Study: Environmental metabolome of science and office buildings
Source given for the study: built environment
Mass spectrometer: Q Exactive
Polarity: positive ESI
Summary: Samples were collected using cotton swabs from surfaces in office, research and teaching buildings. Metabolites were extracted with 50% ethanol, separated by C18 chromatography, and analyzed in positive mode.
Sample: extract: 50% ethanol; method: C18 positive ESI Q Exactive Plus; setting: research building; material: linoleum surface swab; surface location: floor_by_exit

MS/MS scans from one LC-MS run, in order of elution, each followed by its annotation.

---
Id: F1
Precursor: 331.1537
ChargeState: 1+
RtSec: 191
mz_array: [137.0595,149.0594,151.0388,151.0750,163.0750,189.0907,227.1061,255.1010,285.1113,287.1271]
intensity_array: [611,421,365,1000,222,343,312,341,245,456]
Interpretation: Composition C19H23O5+; not identified further. Estimated probability 1.00.
Peaks: 287.1271 C17H19O4+ (C2H4O lost); 285.1113 C17H17O4+ (C2H6O lost); 255.1010 C16H15O3+ (C3H8O2 lost); 227.1061 C15H15O2+; 189.0907 C12H13O2+; 163.0750 C10H11O2+; 151.0750 C9H11O2+; 151.0388 C8H7O3+; 149.0594 C9H9O2+; 137.0595 C8H9O2+

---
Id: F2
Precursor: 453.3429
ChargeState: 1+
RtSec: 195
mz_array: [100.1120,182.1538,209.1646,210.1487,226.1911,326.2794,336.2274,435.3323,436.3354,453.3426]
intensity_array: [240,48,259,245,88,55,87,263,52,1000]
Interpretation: Composition C24H45N4O4+; not identified further. Estimated probability 1.00.
Peaks: 453.3426 C24H45N4O4+ precursor; 435.3323 C24H43N4O3+ (H2O lost); 336.2274 C18H30N3O3+; 326.2794 C18H36N3O2+; 226.1911 C12H24N3O+; 210.1487 C12H20NO2+; 209.1646 C12H21N2O+; 182.1538 C11H20NO+; 100.1120 C6H14N+

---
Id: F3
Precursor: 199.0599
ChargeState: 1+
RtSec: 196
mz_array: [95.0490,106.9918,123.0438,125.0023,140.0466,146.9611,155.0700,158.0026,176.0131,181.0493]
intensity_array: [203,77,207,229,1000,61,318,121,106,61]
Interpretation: Ion C9H11O5+, likely [M+H]+ of C9H10O5; structure open. Estimated probability 0.99.
Structure candidates for C9H10O5 [M+H]+, most likely first: Syringic acid, COc1cc(C(=O)O)cc(OC)c1O, p=0.30; 3-Hydroxy-4,5-dimethoxybenzoic acid, COc1cc(C(=O)O)cc(O)c1OC, p=0.24; something else, p=0.46
Peaks: 181.0493 C9H9O4+ (H2O lost); 155.0700 C8H11O3+ (CO2 lost); 140.0466 C7H8O3+•; 123.0438 C7H7O2+ (C2H4O3 lost); 95.0490 C6H7O+

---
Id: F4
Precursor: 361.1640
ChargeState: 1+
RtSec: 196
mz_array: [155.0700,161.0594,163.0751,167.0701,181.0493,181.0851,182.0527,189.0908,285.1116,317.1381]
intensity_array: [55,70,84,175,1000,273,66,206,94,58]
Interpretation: Composition C20H25O6+; not identified further. Estimated probability 1.00.
Peaks: 317.1381 C18H21O5+ (C2H4O lost); 285.1116 C17H17O4+ (C3H8O2 lost); 189.0908 C12H13O2+; 181.0851 C10H13O3+; 181.0493 C9H9O4+; 167.0701 C9H11O3+; 163.0751 C10H11O2+; 161.0594 C10H9O2+; 155.0700 C8H11O3+

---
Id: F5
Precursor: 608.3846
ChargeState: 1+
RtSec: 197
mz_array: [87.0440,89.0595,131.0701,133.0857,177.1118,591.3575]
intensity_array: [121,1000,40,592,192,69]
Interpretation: C26H54O14, seen as [M+NH4]+. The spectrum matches HO-PEG13-OH, OCCOCCOCCOCCOCCOCCOCCOCCOCCOCCOCCOCCOCCO (MSI level 2).
Peaks: 177.1118 C8H17O4+ (*CCOCCOCCOCCO); 133.0857 C6H13O3+ (*CCOCCOCCO); 89.0595 C4H9O2+ (*CCOCCO); 87.0440 C4H7O2+

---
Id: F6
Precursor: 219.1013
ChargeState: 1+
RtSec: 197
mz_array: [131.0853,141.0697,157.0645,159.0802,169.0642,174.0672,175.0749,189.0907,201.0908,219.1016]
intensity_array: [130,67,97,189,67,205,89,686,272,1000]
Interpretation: Composition C13H15O3+; not identified further. Estimated probability 1.00.
Peaks: 219.1016 C13H15O3+ precursor; 201.0908 C13H13O2+ (H2O lost); 189.0907 C12H13O2+ (CH2O lost); 175.0749 C11H11O2+ (C2H4O lost); 174.0672 C11H10O2+•; 169.0642 C12H9O+ (CH6O2 lost); 159.0802 C11H11O+ (C2H4O2 lost); 157.0645 C11H9O+ (C2H6O2 lost); 141.0697 C11H9+ (C2H6O3 lost); 131.0853 C10H11+ (C3H4O3 lost)

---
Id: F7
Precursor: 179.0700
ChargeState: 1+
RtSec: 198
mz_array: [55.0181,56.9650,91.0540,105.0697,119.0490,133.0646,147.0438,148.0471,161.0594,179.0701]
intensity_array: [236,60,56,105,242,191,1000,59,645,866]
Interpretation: Neutral formula C10H10O3 ([M+H]+); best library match Coniferyl aldehyde, SMILES COc1cc(C=CC=O)ccc1O.
Peaks: 179.0701 C10H11O3+ precursor; 161.0594 C10H9O2+ (H2O lost); 147.0438 C9H7O2+ coumaroyl acylium; 133.0646 C9H9O+ (CH2O2 lost); 119.0490 C8H7O+ (C2H4O2 lost); 105.0697 C8H9+ (C2H2O3 lost); 91.0540 C7H7+ benzyl/tropylium; 55.0181 C3H3O+

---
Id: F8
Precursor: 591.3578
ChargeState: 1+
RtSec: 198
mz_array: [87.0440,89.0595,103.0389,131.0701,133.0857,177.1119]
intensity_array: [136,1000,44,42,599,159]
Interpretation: Neutral formula C26H54O14 ([M+H]+); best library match HO-PEG13-OH, SMILES C(COCCOCCOCCOCCO)OCCOCCOCCOCCOCCOCCOCCOCCO.
Peaks: 177.1119 C8H17O4+ (*CCOCCOCCOCCO); 133.0857 C6H13O3+ (*CCOCCOCCO); 131.0701 C6H11O3+; 89.0595 C4H9O2+ (*CCOCCO); 87.0440 C4H7O2+

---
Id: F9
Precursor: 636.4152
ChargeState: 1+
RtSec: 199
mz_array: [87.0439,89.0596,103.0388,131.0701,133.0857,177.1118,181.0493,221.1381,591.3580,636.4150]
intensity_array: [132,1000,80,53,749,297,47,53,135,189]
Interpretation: Ion C28H62NO14+, likely [M+NH4]+ of C28H58O14; structure open. Likely class: Organooxygen compounds. Estimated probability 0.93.
Structure candidates for C28H58O14 [M+NH4]+, most likely first: CCOCCOCCOCCOCCOCCOCCOCCOCCOCCOCCOCCOCCOCCO, p=0.19; OCCOCCOCCOCCOCCOCCOCCCCOCCOCCOCCOCCOCCOCCO (in silico), p=0.13; something else, p=0.68
Peaks: 636.4150 C28H62NO14+ precursor; 591.3580 C26H55O14+ (C2H7N lost); 221.1381 C10H21O5+; 181.0493 C9H9O4+; 177.1118 C8H17O4+; 133.0857 C6H13O3+; 131.0701 C6H11O3+; 103.0388 C4H7O3+; 89.0596 C4H9O2+; 87.0439 C4H7O2+

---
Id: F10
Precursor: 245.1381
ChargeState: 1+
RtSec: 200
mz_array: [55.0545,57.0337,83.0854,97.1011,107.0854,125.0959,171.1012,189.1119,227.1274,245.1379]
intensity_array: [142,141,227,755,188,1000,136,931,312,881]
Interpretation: Composition C12H21O5+; not identified further. Estimated probability 1.00.
Peaks: 245.1379 C12H21O5+ precursor; 227.1274 C12H19O4+ (H2O lost); 189.1119 C9H17O4+ (C3H4O lost); 171.1012 C9H15O3+ (C3H6O2 lost); 125.0959 C8H13O+; 107.0854 C8H11+; 97.1011 C7H13+; 83.0854 C6H11+; 57.0337 C3H5O+; 55.0545 C4H7+

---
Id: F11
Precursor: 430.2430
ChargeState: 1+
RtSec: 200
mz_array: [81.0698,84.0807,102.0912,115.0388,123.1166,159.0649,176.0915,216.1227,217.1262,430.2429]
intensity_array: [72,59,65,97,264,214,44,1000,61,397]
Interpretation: Composition C21H36NO8+; not identified further. Likely class: Carboxylic acids and derivatives. Estimated probability 0.99.
Peaks: 430.2429 C21H36NO8+ precursor; 216.1227 C10H18NO4+; 176.0915 C7H14NO4+; 159.0649 C7H11O4+; 123.1166 C9H15+; 115.0388 C5H7O3+; 102.0912 C5H12NO+; 84.0807 C5H10N+; 81.0698 C6H9+

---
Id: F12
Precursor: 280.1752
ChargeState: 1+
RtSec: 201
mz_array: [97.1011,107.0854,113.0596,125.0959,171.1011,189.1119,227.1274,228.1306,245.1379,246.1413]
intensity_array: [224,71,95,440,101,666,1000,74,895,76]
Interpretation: Ion C12H26NO6+, likely [M+NH4]+ of C12H22O6; structure open. Estimated probability 0.99.
Peaks: 245.1379 C12H21O5+ (H2O + NH3 lost); 227.1274 C12H19O4+ (2 H2O + NH3 lost); 189.1119 C9H17O4+ (C3H9NO2 lost); 171.1011 C9H15O3+; 125.0959 C8H13O+; 113.0596 C6H9O2+; 107.0854 C8H11+; 97.1011 C7H13+

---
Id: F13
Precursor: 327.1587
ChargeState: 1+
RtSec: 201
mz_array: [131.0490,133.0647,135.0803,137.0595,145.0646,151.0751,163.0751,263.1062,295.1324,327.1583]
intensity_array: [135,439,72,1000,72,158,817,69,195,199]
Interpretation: Composition C20H23O4+; not identified further. Estimated probability 1.00.
Peaks: 327.1583 C20H23O4+ precursor; 295.1324 C19H19O3+ (CH4O lost); 263.1062 C18H15O2+ (C2H8O2 lost); 163.0751 C10H11O2+; 151.0751 C9H11O2+; 145.0646 C10H9O+; 137.0595 C8H9O2+; 135.0803 C9H11O+; 133.0647 C9H9O+; 131.0490 C9H7O+

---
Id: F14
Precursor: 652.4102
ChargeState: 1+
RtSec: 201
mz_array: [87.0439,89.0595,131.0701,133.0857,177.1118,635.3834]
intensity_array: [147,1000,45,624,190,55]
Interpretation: C28H58O15, [M+NH4]+: HO-PEG14-OH or an isomer (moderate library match). OCCOCCOCCOCCOCCOCCOCCOCCOCCOCCOCCOCCOCCOCCO.
Peaks: 177.1118 C8H17O4+; 133.0857 C6H13O3+; 131.0701 C6H11O3+; 89.0595 C4H9O2+; 87.0439 C4H7O2+

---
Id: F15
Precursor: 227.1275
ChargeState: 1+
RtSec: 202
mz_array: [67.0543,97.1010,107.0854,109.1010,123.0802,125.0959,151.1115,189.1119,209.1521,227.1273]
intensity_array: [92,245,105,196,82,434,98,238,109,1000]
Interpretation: Composition C12H19O4+; not identified further. Possibly formed in the source. Estimated probability 0.99.
Peaks: 227.1273 C12H19O4+ precursor; 189.1119 C9H17O4+ (C3H2 lost); 151.1115 C10H15O+ (C2H4O3 lost); 125.0959 C8H13O+; 123.0802 C8H11O+; 109.1010 C8H13+; 107.0854 C8H11+; 97.1010 C7H13+; 67.0543 C5H7+

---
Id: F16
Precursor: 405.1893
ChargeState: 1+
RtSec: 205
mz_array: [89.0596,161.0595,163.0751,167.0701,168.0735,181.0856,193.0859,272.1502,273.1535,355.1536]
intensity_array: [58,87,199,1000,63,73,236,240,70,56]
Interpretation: Composition C22H29O7+; not identified further. Estimated probability 1.00.
Peaks: 355.1536 C21H23O5+ (CH6O2 lost); 193.0859 C11H13O3+; 181.0856 C10H13O3+; 167.0701 C9H11O3+; 163.0751 C10H11O2+; 161.0595 C10H9O2+; 89.0596 C4H9O2+

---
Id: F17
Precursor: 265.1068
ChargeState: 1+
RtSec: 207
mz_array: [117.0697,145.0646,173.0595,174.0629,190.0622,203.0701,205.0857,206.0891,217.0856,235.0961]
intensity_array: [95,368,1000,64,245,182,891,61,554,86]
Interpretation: Composition C14H17O5+; not identified further. Estimated probability 1.00.
Peaks: 235.0961 C13H15O4+ (CH2O lost); 217.0856 C13H13O3+ (CH4O2 lost); 205.0857 C12H13O3+ (C2H4O2 lost); 203.0701 C12H11O3+ (C2H6O2 lost); 190.0622 C11H10O3+•; 173.0595 C11H9O2+ (C3H8O3 lost); 145.0646 C10H9O+; 117.0697 C9H9+

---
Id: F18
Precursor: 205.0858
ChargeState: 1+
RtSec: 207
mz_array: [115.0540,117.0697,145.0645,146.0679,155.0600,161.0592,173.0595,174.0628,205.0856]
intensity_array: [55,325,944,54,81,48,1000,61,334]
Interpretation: Level 3: related to the [M+H-H2O]+ ion of Sinapyl alcohol, COc1cc(C=CCO)cc(OC)c1O, with +C (+12.0000 Da). Ion formula C12H13O3+. Co-elutes with F17, which gives this ion as a fragment: possibly formed in the source.
Peaks: 205.0856 C12H13O3+ precursor; 173.0595 C11H9O2+ (CH4O lost); 161.0592 C10H9O2+ (C2H4O lost); 145.0645 C10H9O+ (C2H4O2 lost); 117.0697 C9H9+ (C3H4O3 lost); 115.0540 C9H7+ (C3H6O3 lost)

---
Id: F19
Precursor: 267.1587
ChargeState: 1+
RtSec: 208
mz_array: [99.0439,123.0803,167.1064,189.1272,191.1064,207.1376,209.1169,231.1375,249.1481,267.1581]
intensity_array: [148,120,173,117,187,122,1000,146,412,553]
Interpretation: Composition C15H23O4+; not identified further. Estimated probability 1.00.
Peaks: 267.1581 C15H23O4+ precursor; 249.1481 C15H21O3+ (H2O lost); 231.1375 C15H19O2+ (2 H2O lost); 209.1169 C12H17O3+ (C3H6O lost); 207.1376 C13H19O2+ (C2H4O2 lost); 191.1064 C12H15O2+ (C3H8O2 lost); 189.1272 C13H17O+ (C2H6O3 lost); 167.1064 C10H15O2+; 123.0803 C8H11O+; 99.0439 C5H7O2+

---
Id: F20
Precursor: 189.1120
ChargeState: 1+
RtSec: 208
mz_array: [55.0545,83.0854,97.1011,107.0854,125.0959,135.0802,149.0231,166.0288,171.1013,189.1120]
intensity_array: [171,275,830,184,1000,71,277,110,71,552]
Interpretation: Level 2: Azelaic acid | C9H16O4 | [M+H]+ | O=C(O)CCCCCCCC(=O)O.
Peaks: 189.1120 C9H17O4+ precursor; 171.1013 C9H15O3+ (H2O lost); 135.0802 C9H11O+ (3 H2O lost); 125.0959 C8H13O+ (CH2O2 + H2O lost); 107.0854 C8H11+ (CH6O4 lost); 97.1011 C7H13+ (C2H4O4 lost); 83.0854 C6H11+; 55.0545 C4H7+

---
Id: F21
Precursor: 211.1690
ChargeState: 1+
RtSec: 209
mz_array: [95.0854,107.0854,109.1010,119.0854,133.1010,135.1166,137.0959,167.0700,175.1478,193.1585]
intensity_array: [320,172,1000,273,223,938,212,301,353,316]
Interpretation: Composition C13H23O2+; not identified further. Estimated probability 1.00.
Peaks: 193.1585 C13H21O+ (H2O lost); 175.1478 C13H19+ (2 H2O lost); 137.0959 C9H13O+ (C4H10O lost); 135.1166 C10H15+ (C3H8O2 lost); 133.1010 C10H13+ (C3H10O2 lost); 109.1010 C8H13+; 107.0854 C8H11+; 95.0854 C7H11+

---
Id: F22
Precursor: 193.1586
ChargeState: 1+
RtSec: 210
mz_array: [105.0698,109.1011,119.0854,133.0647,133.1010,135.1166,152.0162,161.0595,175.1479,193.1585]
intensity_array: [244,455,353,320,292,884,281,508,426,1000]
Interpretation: Composition C13H21O+; not identified further. Estimated probability 1.00.
Structure candidates for C13H20O [M+H]+, most likely first: Ionone, CC(=O)C=CC1C(C)=CCCC1(C)C, p=0.12; something else, p=0.88
Peaks: 193.1585 C13H21O+ precursor; 175.1479 C13H19+ (H2O lost); 135.1166 C10H15+ (C3H6O lost); 133.1010 C10H13+ (C3H8O lost); 119.0854 C9H11+ (C4H10O lost); 109.1011 C8H13+ (C5H8O lost); 105.0698 C8H9+ (C5H12O lost)

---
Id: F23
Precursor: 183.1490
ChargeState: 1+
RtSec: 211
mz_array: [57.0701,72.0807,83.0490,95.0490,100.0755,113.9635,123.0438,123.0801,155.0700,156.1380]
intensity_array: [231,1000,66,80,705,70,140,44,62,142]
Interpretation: Composition C10H19N2O+; not identified further. Estimated probability 1.00.
Peaks: 156.1380 C9H18NO+ (HCN lost); 123.0801 C8H11O+ (C2H8N2 lost); 100.0755 C5H10NO+ (C5H9N lost); 95.0490 C6H7O+ (C4H12N2 lost); 83.0490 C5H7O+; 72.0807 C4H10N+; 57.0701 C4H9+

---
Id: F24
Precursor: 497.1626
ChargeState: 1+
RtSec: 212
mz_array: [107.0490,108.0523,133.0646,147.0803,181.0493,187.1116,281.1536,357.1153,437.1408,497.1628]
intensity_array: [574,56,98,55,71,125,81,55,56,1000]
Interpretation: Ion C21H30NaO12+, likely [M+Na]+ of C21H30O12; structure open. Estimated probability 0.99.
Peaks: 497.1628 C21H30NaO12+ precursor; 437.1408 C19H26NaO10+ (C2H4O2 lost); 357.1153 C14H22NaO9+; 281.1536 C19H21O2+; 187.1116 C13H15O+; 181.0493 C9H9O4+; 147.0803 C10H11O+; 133.0646 C9H9O+; 107.0490 C7H7O+

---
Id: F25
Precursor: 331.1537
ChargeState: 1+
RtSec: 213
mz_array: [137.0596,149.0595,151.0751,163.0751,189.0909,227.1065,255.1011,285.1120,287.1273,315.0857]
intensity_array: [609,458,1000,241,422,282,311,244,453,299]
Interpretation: Composition C19H23O5+; not identified further. Estimated probability 1.00.
Peaks: 287.1273 C17H19O4+ (C2H4O lost); 285.1120 C17H17O4+ (C2H6O lost); 255.1011 C16H15O3+ (C3H8O2 lost); 227.1065 C15H15O2+; 189.0909 C12H13O2+; 163.0751 C10H11O2+; 151.0751 C9H11O2+; 149.0595 C9H9O2+; 137.0596 C8H9O2+

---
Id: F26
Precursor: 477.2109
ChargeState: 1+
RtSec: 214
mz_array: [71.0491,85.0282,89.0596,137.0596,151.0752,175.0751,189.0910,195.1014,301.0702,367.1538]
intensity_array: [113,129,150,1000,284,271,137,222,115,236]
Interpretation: Ion C25H33O9+, likely [M+H]+ of C25H32O9; structure open. Estimated probability 0.82.
Peaks: 367.1538 C22H23O5+; 301.0702 C16H13O6+; 195.1014 C11H15O3+; 189.0910 C12H13O2+; 175.0751 C11H11O2+; 151.0752 C9H11O2+; 137.0596 C8H9O2+; 89.0596 C4H9O2+; 85.0282 C4H5O2+; 71.0491 C4H7O+

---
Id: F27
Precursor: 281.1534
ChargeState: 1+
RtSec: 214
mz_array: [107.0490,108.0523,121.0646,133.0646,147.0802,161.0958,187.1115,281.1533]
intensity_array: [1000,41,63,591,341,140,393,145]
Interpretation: Composition C19H21O2+; not identified further. Estimated probability 0.98.
Peaks: 281.1533 C19H21O2+ precursor; 187.1115 C13H15O+ (C6H6O lost); 161.0958 C11H13O+; 147.0802 C10H11O+; 133.0646 C9H9O+; 121.0646 C8H9O+; 107.0490 C7H7O+

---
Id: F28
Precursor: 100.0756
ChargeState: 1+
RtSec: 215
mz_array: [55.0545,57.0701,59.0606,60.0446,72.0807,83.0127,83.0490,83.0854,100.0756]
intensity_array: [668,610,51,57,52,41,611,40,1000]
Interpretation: Composition C5H10NO+; not identified further. Estimated probability 1.00.
Peaks: 100.0756 C5H10NO+ precursor; 83.0490 C5H7O+ (NH3 lost); 72.0807 C4H10N+ (CO lost); 60.0446 C2H6NO+ (C3H4 lost); 57.0701 C4H9+ (HNCO lost); 55.0545 C4H7+ (CH3NO lost)

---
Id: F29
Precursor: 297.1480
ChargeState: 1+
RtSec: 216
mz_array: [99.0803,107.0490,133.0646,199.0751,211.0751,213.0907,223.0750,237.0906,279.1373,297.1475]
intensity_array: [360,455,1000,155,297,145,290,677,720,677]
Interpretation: Composition C19H21O3+; not identified further. Estimated probability 1.00.
Peaks: 297.1475 C19H21O3+ precursor; 279.1373 C19H19O2+ (H2O lost); 237.0906 C16H13O2+ (C3H8O lost); 223.0750 C15H11O2+ (C4H10O lost); 213.0907 C14H13O2+ (C5H8O lost); 211.0751 C14H11O2+ (C5H10O lost); 199.0751 C13H11O2+ (C6H10O lost); 133.0646 C9H9O+; 107.0490 C7H7O+; 99.0803 C6H11O+

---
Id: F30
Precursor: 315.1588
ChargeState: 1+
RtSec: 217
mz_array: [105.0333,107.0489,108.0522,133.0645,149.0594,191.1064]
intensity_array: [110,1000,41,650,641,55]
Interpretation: C19H22O4, [M+H]+: Platyphyllonol or an isomer (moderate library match). c1cc(CCC(=O)CC(O)CCc2ccc(O)cc2)ccc1O Ambiguous: 1-(3,4-dihydroxyphenyl)-7-(4-hydroxyphenyl)heptan-3-one (O=C(CCCCc1ccc(O)cc1)CCc1ccc(O)c(O)c1) fits too.
Peaks: 133.0645 C9H9O+; 107.0489 C7H7O+

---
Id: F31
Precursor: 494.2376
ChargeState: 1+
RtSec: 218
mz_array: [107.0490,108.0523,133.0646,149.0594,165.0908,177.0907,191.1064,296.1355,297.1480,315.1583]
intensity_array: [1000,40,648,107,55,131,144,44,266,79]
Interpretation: 1,7-bis(4-hydroxyphenyl)-5-[(2R,3R,4S,5S,6R)-3,4,5-trihydroxy-6-(hydroxymethyl)oxan-2-yl]oxyheptan-3-one, C25H32O9, [M+NH4]+, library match (level 2). SMILES O=C(CCc1ccc(O)cc1)CC(CCc1ccc(O)cc1)OC1OC(CO)C(O)C(O)C1O Stereochemistry is not determined.
Peaks: 315.1583 C19H23O4+; 297.1480 C19H21O3+; 191.1064 C12H15O2+; 177.0907 C11H13O2+; 165.0908 C10H13O2+; 149.0594 C9H9O2+; 133.0646 C9H9O+; 107.0490 C7H7O+

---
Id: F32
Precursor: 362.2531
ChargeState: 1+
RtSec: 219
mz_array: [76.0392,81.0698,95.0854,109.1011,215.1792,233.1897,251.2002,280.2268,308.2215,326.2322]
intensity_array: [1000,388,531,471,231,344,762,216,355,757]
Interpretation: Ion C18H36NO6+, likely [M+H]+ of C18H35NO6; structure open. Likely class: Carboxylic acids and derivatives. Estimated probability 0.98.
Structure candidates for C18H35NO6 [M+H]+, most likely first: O=C(O)CNC(=O)CCCCCCCC(O)C(O)CCCCCCO (in silico), p=0.16; something else, p=0.84
Peaks: 326.2322 C18H32NO4+ (2 H2O lost); 308.2215 C18H30NO3+ (3 H2O lost); 280.2268 C17H30NO2+ (CH6O4 lost); 251.2002 C16H27O2+; 233.1897 C16H25O+; 215.1792 C16H23+; 109.1011 C8H13+; 95.0854 C7H11+; 81.0698 C6H9+; 76.0392 C2H6NO2+

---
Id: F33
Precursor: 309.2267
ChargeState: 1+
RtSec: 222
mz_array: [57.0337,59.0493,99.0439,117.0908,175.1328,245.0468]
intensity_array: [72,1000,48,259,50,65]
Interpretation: Ion C15H33O6+, likely [M+H]+ of C15H32O6; structure open. Likely class: Organooxygen compounds. Estimated probability 0.99.
Structure candidates for C15H32O6 [M+H]+, most likely first: PPG (5), CC(O)COC(C)COC(C)COC(C)COC(C)CO, p=0.12; something else, p=0.88
Peaks: 175.1328 C9H19O3+; 117.0908 C6H13O2+; 99.0439 C5H7O2+; 59.0493 C3H7O+; 57.0337 C3H5O+

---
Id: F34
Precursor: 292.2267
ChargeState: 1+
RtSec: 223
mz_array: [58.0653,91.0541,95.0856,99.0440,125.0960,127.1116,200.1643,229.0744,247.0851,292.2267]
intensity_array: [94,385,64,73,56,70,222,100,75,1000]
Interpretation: Ion C18H30NO2+, likely [M]+ of C18H30NO2; structure open. Estimated probability 0.91.
Structure candidates for C18H30NO2 [M]+, most likely first: C[N+](C)(CCCCCCCCC(=O)O)Cc1ccccc1 (in silico), p=0.19; something else, p=0.81
Peaks: 292.2267 C18H30NO2+ precursor; 200.1643 C11H22NO2+ (C7H8 lost); 127.1116 C8H15O+; 125.0960 C8H13O+; 99.0440 C5H7O2+; 95.0856 C7H11+; 91.0541 C7H7+; 58.0653 C3H8N+

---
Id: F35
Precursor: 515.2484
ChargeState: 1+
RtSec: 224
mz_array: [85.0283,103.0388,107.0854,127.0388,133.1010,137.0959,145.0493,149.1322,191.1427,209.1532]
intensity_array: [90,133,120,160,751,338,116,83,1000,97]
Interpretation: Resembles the [M+H]+ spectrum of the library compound (CC1=C(C=CC(C)OC2OC(CO)C(O)C(O)C2OC2OCC(O)(CO)C2O)C(C)(C)CC(=O)C1, m/z 503.2487); the precursor differs by +C. Ion C25H39O11+, neutral C25H38O11. The scaffold is a hypothesis.
Peaks: 209.1532 C13H21O2+; 191.1427 C13H19O+; 149.1322 C11H17+; 145.0493 C6H9O4+; 137.0959 C9H13O+; 133.1010 C10H13+; 107.0854 C8H11+; 85.0283 C4H5O2+

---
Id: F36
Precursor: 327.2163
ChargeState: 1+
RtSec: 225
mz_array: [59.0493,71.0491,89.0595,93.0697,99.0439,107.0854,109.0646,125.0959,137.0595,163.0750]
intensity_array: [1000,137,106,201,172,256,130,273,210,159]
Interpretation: Ion C18H31O5+, likely [M+H]+ of C18H30O5; structure open. Estimated probability 0.84.
Peaks: 163.0750 C10H11O2+; 137.0595 C8H9O2+; 125.0959 C8H13O+; 109.0646 C7H9O+; 107.0854 C8H11+; 99.0439 C5H7O2+; 93.0697 C7H9+; 71.0491 C4H7O+; 59.0493 C3H7O+

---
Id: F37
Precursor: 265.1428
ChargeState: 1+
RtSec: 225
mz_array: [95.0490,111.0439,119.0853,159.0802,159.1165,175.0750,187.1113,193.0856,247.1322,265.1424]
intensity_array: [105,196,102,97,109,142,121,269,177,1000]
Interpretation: Composition C15H21O4+; not identified further. Estimated probability 1.00.
Peaks: 265.1424 C15H21O4+ precursor; 247.1322 C15H19O3+ (H2O lost); 193.0856 C11H13O3+ (C4H8O lost); 187.1113 C13H15O+ (C2H6O3 lost); 175.0750 C11H11O2+ (C4H10O2 lost); 159.1165 C12H15+; 159.0802 C11H11O+; 119.0853 C9H11+; 111.0439 C6H7O2+; 95.0490 C6H7O+

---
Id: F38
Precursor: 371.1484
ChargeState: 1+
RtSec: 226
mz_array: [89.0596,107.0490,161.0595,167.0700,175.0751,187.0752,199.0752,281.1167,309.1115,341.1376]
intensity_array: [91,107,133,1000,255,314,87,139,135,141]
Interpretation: Best ion formula, uncertain: C21H23O6+. Estimated probability 0.88.
Peaks: 341.1376 C20H21O5+ (CH2O lost); 309.1115 C19H17O4+ (C2H6O2 lost); 281.1167 C18H17O3+ (C3H6O3 lost); 199.0752 C13H11O2+; 187.0752 C12H11O2+; 175.0751 C11H11O2+; 167.0700 C9H11O3+; 161.0595 C10H9O2+; 107.0490 C7H7O+
